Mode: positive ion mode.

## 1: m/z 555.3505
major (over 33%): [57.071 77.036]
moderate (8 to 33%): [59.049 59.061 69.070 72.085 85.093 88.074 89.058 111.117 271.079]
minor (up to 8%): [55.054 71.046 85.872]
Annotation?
Ion C28H52NaO9+, likely [M+Na]+ of C28H52O9; structure open. This ion alone may not settle the call. RT 2.6 min.
Annotated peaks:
- 55.054 C4H7+
- 57.071 C4H9+
- 59.049 C3H7O+
- 69.070 C5H9+
- 111.117 C8H15+

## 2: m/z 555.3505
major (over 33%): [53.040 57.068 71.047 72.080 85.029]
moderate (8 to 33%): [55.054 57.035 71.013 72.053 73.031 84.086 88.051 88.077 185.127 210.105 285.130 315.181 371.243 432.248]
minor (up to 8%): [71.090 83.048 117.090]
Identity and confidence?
Ion C28H52NaO9+, likely [M+Na]+ of C28H52O9; structure open. This ion alone may not settle the call. RT 2.6 min.
Annotated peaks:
- 53.040 C4H5+
- 55.054 C4H7+
- 57.068 C4H9+
- 71.013 C3H3O2+
- 85.029 C4H5O2+
- 117.090 C6H13O2+
- 315.181 C16H27O6+

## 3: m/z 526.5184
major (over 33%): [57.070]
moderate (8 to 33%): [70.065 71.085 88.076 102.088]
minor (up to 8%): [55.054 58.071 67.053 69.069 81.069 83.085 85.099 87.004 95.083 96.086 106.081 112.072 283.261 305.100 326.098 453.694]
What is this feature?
Ion formula C33H68NO3+; adduct and structure open. RT 2.7 min.
Annotated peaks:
- 55.054 C4H7+
- 57.070 C4H9+
- 69.069 C5H9+
- 71.085 C5H11+
- 81.069 C6H9+
- 83.085 C6H11+
- 85.099 C6H13+

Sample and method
Species: Antarctic bacteria
MS platform: Agilent QTOF
Preparation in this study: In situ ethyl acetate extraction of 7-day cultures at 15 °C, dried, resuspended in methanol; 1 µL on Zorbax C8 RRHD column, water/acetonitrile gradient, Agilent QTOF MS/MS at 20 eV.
Sample metadata: medium: ISP4
Project: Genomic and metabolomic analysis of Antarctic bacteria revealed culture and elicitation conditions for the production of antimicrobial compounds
Tags: Metabolome, Antarctic, Bacteria
Repository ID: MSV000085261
